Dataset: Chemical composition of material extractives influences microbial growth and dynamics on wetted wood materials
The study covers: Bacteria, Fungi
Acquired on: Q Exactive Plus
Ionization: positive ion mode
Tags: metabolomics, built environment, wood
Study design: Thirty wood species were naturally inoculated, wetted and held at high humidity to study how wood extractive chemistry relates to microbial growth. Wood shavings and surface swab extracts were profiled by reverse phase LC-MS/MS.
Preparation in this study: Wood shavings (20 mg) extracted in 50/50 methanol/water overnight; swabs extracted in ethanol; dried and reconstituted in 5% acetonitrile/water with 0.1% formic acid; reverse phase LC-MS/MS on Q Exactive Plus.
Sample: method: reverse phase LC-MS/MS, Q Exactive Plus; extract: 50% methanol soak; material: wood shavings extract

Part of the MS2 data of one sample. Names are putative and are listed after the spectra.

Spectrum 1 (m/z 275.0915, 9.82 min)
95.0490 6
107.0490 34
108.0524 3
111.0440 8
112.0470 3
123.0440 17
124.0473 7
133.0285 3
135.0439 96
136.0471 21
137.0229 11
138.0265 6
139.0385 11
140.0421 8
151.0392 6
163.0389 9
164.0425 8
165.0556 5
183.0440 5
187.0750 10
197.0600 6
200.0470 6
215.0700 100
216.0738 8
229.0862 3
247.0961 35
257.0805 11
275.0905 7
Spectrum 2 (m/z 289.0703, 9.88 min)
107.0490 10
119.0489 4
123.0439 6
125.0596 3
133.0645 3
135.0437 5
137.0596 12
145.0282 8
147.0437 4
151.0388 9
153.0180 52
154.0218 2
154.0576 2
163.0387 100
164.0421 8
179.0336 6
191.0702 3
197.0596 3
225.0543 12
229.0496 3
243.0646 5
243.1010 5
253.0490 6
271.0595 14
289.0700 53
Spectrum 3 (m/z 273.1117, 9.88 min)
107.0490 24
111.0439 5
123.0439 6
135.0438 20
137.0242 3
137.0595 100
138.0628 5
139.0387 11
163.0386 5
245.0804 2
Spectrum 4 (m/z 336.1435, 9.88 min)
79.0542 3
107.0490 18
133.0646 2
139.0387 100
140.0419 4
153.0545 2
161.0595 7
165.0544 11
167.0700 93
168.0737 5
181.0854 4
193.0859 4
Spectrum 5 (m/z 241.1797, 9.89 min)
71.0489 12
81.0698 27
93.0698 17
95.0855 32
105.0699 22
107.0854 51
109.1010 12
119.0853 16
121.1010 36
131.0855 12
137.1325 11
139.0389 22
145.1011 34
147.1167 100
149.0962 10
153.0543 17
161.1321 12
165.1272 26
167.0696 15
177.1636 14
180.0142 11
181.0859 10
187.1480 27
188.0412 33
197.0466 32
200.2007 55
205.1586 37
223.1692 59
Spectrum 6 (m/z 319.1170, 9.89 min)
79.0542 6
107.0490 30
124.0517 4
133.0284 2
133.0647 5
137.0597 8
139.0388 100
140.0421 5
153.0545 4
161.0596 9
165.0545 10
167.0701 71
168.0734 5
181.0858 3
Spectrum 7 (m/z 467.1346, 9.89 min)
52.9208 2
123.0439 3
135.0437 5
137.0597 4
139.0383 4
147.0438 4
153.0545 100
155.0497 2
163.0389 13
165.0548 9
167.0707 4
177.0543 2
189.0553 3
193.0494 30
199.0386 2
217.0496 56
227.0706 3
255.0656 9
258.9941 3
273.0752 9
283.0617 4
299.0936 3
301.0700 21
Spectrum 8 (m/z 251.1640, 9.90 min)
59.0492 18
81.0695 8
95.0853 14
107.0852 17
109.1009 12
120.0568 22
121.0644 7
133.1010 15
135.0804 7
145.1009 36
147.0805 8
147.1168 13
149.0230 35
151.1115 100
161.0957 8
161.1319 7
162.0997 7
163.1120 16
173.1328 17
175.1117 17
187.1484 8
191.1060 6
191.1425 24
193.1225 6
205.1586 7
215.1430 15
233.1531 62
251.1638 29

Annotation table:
1 (275.0915): Likely formula C15H14O5 ([M+H]+, ion C15H15O5+).
Peak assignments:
95.0490 C6H7O+
107.0490 C7H7O+
111.0440 C6H7O2+
123.0440 C7H7O2+
135.0439 C8H7O2+
137.0229 C7H5O3+
139.0385 C7H7O3+
151.0392 C8H7O3+
163.0389 C9H7O3+
183.0440 C12H7O2+
187.0750 C12H11O2+
197.0600 C13H9O2+
215.0700 C13H11O3+
247.0961 C14H15O4+
257.0805 C15H13O4+
275.0905 C15H15O5+ (precursor)
2 (289.0703): Tentative: Eriodictyol (C15H12O6, [M+H]+), O=C1CC(c2ccc(O)c(O)c2)Oc2cc(O)cc(O)c21, or a close isomer. The isomer 3-(3,4-Dihydroxyphenyl)-1-(2,4,6-trihydroxyphenyl)prop-2-en-1-one (O=C(C=Cc1ccc(O)c(O)c1)c1c(O)cc(O)cc1O) fits about as well.
Peak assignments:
107.0490 C7H7O+
123.0439 C7H7O2+
135.0437 C8H7O2+
137.0596 C8H9O2+
145.0282 C9H5O2+
151.0388 C8H7O3+
153.0180 C7H5O4+
163.0387 C9H7O3+
179.0336 C9H7O4+
253.0490 C15H9O4+
271.0595 C15H11O5+
289.0700 C15H13O6+ (precursor)
3 (273.1117): Ion formula C16H17O4+; adduct and structure open. Estimated probability 1.00.
Peak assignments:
107.0490 C7H7O+
111.0439 C6H7O2+
123.0439 C7H7O2+
135.0438 C8H7O2+
137.0595 C8H9O2+
139.0387 C7H7O3+
163.0386 C9H7O3+
4 (336.1435): Ion formula C17H22NO6+; adduct and structure open. Likely class: Isoflavonoids.
Peak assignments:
107.0490 C7H7O+
139.0387 C7H7O3+
161.0595 C10H9O2+
165.0544 C9H9O3+
167.0700 C9H11O3+
181.0854 C10H13O3+
5 (241.1797): Likely formula C14H24O3 ([M+H]+, ion C14H25O3+).
Peak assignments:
71.0489 C4H7O+
81.0698 C6H9+
93.0698 C7H9+
95.0855 C7H11+
105.0699 C8H9+
107.0854 C8H11+
109.1010 C8H13+
119.0853 C9H11+
121.1010 C9H13+
131.0855 C10H11+
137.1325 C10H17+
145.1011 C11H13+
147.1167 C11H15+
161.1321 C12H17+
165.1272 C11H17O+
177.1636 C13H21+
187.1480 C14H19+
205.1586 C14H21O+
223.1692 C14H23O2+
6 (319.1170): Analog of Duartin (-) (COc1ccc(C2COc3c(ccc(O)c3OC)C2)c(OC)c1O); mass difference -14.0157, -CH2. Likely C17H18O6, observed as [M+H]+. Most simply one CH2 fewer (demethylated form or lower homolog), position undetermined. The formula is firmer than the structure.
Peak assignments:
107.0490 C7H7O+
139.0388 C7H7O3+
153.0545 C8H9O3+
161.0596 C10H9O2+
165.0545 C9H9O3+
167.0701 C9H11O3+
181.0858 C10H13O3+
7 (467.1346): Ion formula C25H23O9+; adduct and structure open. Estimated probability 0.98.
Peak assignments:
135.0437 C8H7O2+
137.0597 C8H9O2+
153.0545 C8H9O3+
163.0389 C9H7O3+
165.0548 C9H9O3+
167.0707 C9H11O3+
193.0494 C10H9O4+
217.0496 C12H9O4+
255.0656 C15H11O4+
273.0752 C15H13O5+
301.0700 C16H13O6+
8 (251.1640): Ion formula C15H23O3+; adduct and structure open. Estimated probability 1.00.
Peak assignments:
59.0492 C3H7O+
81.0695 C6H9+
95.0853 C7H11+
107.0852 C8H11+
109.1009 C8H13+
120.0568 C8H8O+•
121.0644 C8H9O+
133.1010 C10H13+
135.0804 C9H11O+
145.1009 C11H13+
147.0805 C10H11O+
147.1168 C11H15+
151.1115 C10H15O+
161.0957 C11H13O+
161.1319 C12H17+
163.1120 C11H15O+
173.1328 C13H17+
175.1117 C12H15O+
187.1484 C14H19+
191.1060 C12H15O2+
191.1425 C13H19O+
193.1225 C12H17O2+
205.1586 C14H21O+
215.1430 C15H19O+
233.1531 C15H21O2+
251.1638 C15H23O3+ (precursor)
